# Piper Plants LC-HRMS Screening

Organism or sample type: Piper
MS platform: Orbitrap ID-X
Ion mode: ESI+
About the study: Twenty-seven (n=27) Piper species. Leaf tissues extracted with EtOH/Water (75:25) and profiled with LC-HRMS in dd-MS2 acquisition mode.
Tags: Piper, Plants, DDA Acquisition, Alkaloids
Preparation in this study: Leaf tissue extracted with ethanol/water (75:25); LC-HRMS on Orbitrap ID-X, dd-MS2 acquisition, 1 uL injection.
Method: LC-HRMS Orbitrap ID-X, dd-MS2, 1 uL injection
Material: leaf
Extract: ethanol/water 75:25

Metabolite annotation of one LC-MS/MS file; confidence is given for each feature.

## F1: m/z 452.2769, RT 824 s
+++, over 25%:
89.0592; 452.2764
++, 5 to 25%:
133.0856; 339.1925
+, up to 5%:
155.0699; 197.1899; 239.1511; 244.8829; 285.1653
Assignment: C26H39NNaO4+; most likely C26H39NO4 as [M+Na]+. No structure assigned. Likely class: Benzodioxoles. This ion alone may not settle the call. Estimated probability 0.92.
Peak assignments: 155.0699 C8H11O3+; 197.1899 C13H25O+; 339.1925 C20H28NaO3+ loss of C6H11NO; 452.2764 precursor

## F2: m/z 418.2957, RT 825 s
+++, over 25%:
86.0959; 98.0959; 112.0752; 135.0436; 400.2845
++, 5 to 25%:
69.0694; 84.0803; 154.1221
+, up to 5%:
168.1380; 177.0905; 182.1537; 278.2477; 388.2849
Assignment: Composition C25H40NO4+; not identified further. Estimated probability 0.99.
Peak assignments: 69.0694 C5H9+; 84.0803 C5H10N+; 86.0959 C5H12N+; 98.0959 C6H12N+; 112.0752 C6H10NO+; 135.0436 C8H7O2+; 154.1221 C9H16NO+; 388.2849 C24H38NO3+ loss of CH2O; 400.2845 C25H38NO3+ loss of H2O

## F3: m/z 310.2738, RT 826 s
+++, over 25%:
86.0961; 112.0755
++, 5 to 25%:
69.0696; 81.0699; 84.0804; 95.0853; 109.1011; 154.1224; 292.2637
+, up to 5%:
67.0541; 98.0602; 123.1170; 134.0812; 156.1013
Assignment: Composition C19H36NO2+; not identified further. Estimated probability 1.00.
Peak assignments: 67.0541 C5H7+; 69.0696 C5H9+; 81.0699 C6H9+; 84.0804 C5H10N+; 86.0961 C5H12N+; 95.0853 C7H11+; 109.1011 C8H13+; 112.0755 C6H10NO+ loss of C13H26O; 154.1224 C9H16NO+ loss of C10H20O; 292.2637 C19H34NO+ loss of H2O

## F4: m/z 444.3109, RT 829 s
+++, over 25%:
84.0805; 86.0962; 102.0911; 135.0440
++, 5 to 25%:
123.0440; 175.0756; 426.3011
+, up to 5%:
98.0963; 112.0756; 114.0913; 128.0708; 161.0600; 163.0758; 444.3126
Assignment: Composition C27H42NO4+; not identified further. Likely class: Benzodioxoles. Estimated probability 1.00.
Peak assignments: 84.0805 C5H10N+; 86.0962 C5H12N+; 102.0911 C5H12NO+; 112.0756 C6H10NO+; 123.0440 C7H7O2+; 135.0440 C8H7O2+; 163.0758 C10H11O2+; 175.0756 C11H11O2+; 444.3126 precursor

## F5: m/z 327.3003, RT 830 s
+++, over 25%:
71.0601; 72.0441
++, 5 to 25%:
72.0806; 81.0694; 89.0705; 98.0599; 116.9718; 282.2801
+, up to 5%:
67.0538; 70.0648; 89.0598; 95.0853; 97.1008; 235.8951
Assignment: C19H39N2O2+; most likely C19H38N2O2 as [M+H]+. No structure assigned. Estimated probability 0.91.
Peak assignments: 67.0538 C5H7+; 71.0601 C3H7N2+; 72.0441 C3H6NO+; 72.0806 C4H10N+; 81.0694 C6H9+; 89.0705 C3H9N2O+; 98.0599 C5H8NO+
Structure candidates for C19H38N2O2 [M+H]+, most likely first: CCCCCCCCCCCCCCCC(=O)NCCNC=O (in silico) (7%); N-(3-amino-3-oxopropyl)hexadecanamide, CCCCCCCCCCCCCCCC(=O)NCCC(N)=O (4%); other (89%)

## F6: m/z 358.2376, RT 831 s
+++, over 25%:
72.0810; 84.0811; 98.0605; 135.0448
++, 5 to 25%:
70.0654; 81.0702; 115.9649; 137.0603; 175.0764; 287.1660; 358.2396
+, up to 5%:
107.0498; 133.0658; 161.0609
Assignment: C22H32NO3+; most likely C22H31NO3 as [M+H]+. No structure assigned. Estimated probability 0.99.
Peak assignments: 70.0654 C4H8N+; 72.0810 C4H10N+; 81.0702 C6H9+; 84.0811 C5H10N+; 98.0605 C5H8NO+; 137.0603 C8H9O2+; 358.2396 precursor
Structure candidates for C22H31NO3 [M+H]+, most likely first: O=C(CCCCCCCCC=Cc1ccc2c(c1)OCO2)N1CCCC1 (in silico) (21%); other (79%)

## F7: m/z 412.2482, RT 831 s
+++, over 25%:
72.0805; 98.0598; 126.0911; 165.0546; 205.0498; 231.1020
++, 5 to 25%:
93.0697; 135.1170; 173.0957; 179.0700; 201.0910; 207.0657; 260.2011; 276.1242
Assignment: C25H34NO4+; most likely C25H33NO4 as [M+H]+. No structure assigned. Estimated probability 0.91.
Peak assignments: 72.0805 C4H10N+; 93.0697 C7H9+; 98.0598 C5H8NO+; 126.0911 C7H12NO+; 135.1170 C10H15+; 165.0546 C9H9O3+; 173.0957 C12H13O+; 179.0700 C10H11O3+; 201.0910 C13H13O2+; 205.0498 C11H9O4+; 207.0657 C11H11O4+; 231.1020 C14H15O3+ loss of C11H19NO; 260.2011 C17H26NO+ loss of C8H8O3

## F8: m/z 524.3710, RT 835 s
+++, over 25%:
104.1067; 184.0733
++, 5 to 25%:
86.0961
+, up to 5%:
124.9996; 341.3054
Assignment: lysophosphatidylcholine; LPC 18:0; C26H54NO7P; [M+H]+.
Peak assignments: 86.0961 C5H12N+; 104.1067 C5H14NO+; 184.0733 C5H15NO4P+

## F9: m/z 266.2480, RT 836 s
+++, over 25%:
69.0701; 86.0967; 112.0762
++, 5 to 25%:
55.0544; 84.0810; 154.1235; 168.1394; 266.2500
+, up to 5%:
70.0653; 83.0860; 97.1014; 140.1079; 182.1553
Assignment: Composition C17H32NO+; not identified further. Likely class: Piperidines. Estimated probability 0.99.
Peak assignments: 55.0544 C4H7+; 69.0701 C5H9+ loss of C12H23NO; 84.0810 C5H10N+ loss of C12H22O; 86.0967 C5H12N+ loss of C12H20O; 112.0762 C6H10NO+ loss of C11H22; 266.2500 precursor

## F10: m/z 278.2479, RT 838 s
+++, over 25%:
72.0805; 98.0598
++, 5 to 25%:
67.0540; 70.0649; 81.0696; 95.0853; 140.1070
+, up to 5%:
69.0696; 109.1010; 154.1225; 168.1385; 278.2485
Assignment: Composition C18H32NO+; not identified further. Likely class: Pyrrolidines. Possibly formed in the source. Estimated probability 0.99.
Peak assignments: 67.0540 C5H7+; 70.0649 C4H8N+; 72.0805 C4H10N+; 81.0696 C6H9+ loss of C12H23NO; 95.0853 C7H11+ loss of C11H21NO; 98.0598 C5H8NO+ loss of C13H24; 140.1070 C8H14NO+ loss of C10H18; 278.2485 precursor

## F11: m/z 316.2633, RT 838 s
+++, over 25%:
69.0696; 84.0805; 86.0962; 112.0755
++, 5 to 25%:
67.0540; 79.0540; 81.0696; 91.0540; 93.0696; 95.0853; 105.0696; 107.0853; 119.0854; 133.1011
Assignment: Composition C21H34NO+; not identified further. Likely class: Piperidines. Estimated probability 0.98.
Peak assignments: 67.0540 C5H7+; 69.0696 C5H9+; 79.0540 C6H7+; 81.0696 C6H9+; 84.0805 C5H10N+; 86.0962 C5H12N+; 91.0540 C7H7+; 93.0696 C7H9+; 95.0853 C7H11+; 105.0696 C8H9+; 107.0853 C8H11+; 112.0755 C6H10NO+; 119.0854 C9H11+ loss of C12H23NO; 133.1011 C10H13+ loss of C11H21NO

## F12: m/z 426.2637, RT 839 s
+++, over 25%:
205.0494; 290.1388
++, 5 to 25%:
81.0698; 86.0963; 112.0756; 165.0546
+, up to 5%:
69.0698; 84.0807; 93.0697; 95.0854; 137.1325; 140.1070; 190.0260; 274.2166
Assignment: C26H36NO4+; most likely C26H35NO4 as [M+H]+. No structure assigned. Estimated probability 0.75.
Peak assignments: 81.0698 C6H9+; 86.0963 C5H12N+; 112.0756 C6H10NO+; 140.1070 C8H14NO+; 165.0546 C9H9O3+; 205.0494 C11H9O4+; 290.1388 C16H20NO4+ loss of C10H16

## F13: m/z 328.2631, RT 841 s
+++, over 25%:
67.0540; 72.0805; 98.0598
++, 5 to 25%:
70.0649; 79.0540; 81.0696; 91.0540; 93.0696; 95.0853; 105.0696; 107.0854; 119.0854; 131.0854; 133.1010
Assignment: Composition C22H34NO+; not identified further. Estimated probability 0.99.
Peak assignments: 67.0540 C5H7+; 70.0649 C4H8N+; 72.0805 C4H10N+; 79.0540 C6H7+; 81.0696 C6H9+; 91.0540 C7H7+; 93.0696 C7H9+; 95.0853 C7H11+; 98.0598 C5H8NO+; 105.0696 C8H9+; 107.0854 C8H11+; 119.0854 C9H11+; 131.0854 C10H11+ loss of C12H23NO; 133.1010 C10H13+ loss of C12H21NO

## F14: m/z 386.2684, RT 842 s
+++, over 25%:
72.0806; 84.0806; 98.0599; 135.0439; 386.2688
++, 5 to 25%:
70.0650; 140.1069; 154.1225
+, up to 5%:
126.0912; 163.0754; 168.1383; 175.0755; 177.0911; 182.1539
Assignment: Composition C24H36NO3+; not identified further. Estimated probability 1.00.
Peak assignments: 70.0650 C4H8N+; 72.0806 C4H10N+; 84.0806 C5H10N+; 98.0599 C5H8NO+; 135.0439 C8H7O2+; 140.1069 C8H14NO+; 154.1225 C9H16NO+; 386.2688 precursor

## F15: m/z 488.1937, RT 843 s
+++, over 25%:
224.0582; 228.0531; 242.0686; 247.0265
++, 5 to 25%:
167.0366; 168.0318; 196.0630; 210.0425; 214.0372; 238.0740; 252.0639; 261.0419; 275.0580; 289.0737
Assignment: Not annotated.

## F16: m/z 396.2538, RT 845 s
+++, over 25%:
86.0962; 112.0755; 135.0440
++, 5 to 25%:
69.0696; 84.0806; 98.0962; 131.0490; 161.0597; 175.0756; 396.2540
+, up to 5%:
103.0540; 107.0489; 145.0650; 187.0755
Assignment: [M+H]+ of Piperchabamide c (C25H33NO3); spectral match. c1(C=CCCCCCCC=CC=CC(=O)N2CCCCC2)ccc2c(c1)OCO2 Branching and double-bond position are not determined by this spectrum.
Peak assignments: 69.0696 C5H9+; 84.0806 C5H10N+; 86.0962 C5H12N+; 98.0962 C6H12N+; 103.0540 C8H7+; 107.0489 C7H7O+; 112.0755 C6H10NO+; 131.0490 C9H7O+; 135.0440 C8H7O2+; 145.0650 C10H9O+; 161.0597 C10H9O2+; 175.0756 C11H11O2+; 187.0755 C12H11O2+; 396.2540 precursor

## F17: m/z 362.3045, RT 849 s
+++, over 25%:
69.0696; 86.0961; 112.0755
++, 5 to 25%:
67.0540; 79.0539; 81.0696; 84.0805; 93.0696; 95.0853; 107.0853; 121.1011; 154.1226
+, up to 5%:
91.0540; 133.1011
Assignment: Composition C23H40NO2+; not identified further. Estimated probability 0.94.
Peak assignments: 67.0540 C5H7+; 69.0696 C5H9+; 79.0539 C6H7+; 81.0696 C6H9+; 84.0805 C5H10N+; 86.0961 C5H12N+; 91.0540 C7H7+; 93.0696 C7H9+; 95.0853 C7H11+; 107.0853 C8H11+; 112.0755 C6H10NO+; 121.1011 C9H13+; 133.1011 C10H13+; 154.1226 C9H16NO+

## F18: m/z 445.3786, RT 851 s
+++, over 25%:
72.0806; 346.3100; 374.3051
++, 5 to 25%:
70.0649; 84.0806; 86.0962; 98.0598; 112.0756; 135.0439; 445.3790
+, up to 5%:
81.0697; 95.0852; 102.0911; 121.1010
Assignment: C28H49N2O2+; most likely C28H48N2O2 as [M+H]+. No structure assigned. Estimated probability 0.92.
Peak assignments: 70.0649 C4H8N+; 72.0806 C4H10N+; 81.0697 C6H9+; 84.0806 C5H10N+; 86.0962 C5H12N+; 95.0852 C7H11+; 98.0598 C5H8NO+; 102.0911 C5H12NO+; 112.0756 C6H10NO+; 121.1010 C9H13+; 135.0439 C8H7O2+; 346.3100 C23H40NO+ loss of C5H9NO; 374.3051 C24H40NO2+ loss of C4H9N; 445.3790 precursor

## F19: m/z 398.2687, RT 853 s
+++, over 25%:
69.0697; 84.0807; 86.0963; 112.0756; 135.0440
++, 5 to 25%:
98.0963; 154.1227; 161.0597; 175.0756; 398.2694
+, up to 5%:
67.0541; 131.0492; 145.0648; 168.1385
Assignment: Composition C25H36NO3+; not identified further. Possibly formed in the source. Estimated probability 1.00.
Peak assignments: 69.0697 C5H9+; 84.0807 C5H10N+; 86.0963 C5H12N+; 98.0963 C6H12N+; 112.0756 C6H10NO+; 135.0440 C8H7O2+; 154.1227 C9H16NO+; 161.0597 C10H9O2+; 175.0756 C11H11O2+; 398.2694 precursor

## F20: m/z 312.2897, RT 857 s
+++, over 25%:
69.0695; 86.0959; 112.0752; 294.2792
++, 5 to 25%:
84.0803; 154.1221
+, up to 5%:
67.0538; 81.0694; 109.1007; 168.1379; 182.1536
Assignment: C19H38NO2+; most likely C19H37NO2 as [M+H]+. No structure assigned. Estimated probability 0.99.
Peak assignments: 69.0695 C5H9+; 84.0803 C5H10N+; 86.0959 C5H12N+; 112.0752 C6H10NO+; 154.1221 C9H16NO+ loss of C10H22O; 168.1379 C10H18NO+ loss of C9H20O; 294.2792 C19H36NO+ loss of H2O
Structure candidates for C19H37NO2 [M+H]+, most likely first: O=C(CCCCCCCCCCCCCO)N1CCCCC1 (in silico) (8%); CCCCCCCCCCCC(O)CC(=O)N1CCCCC1 (in silico) (6%); other (86%)
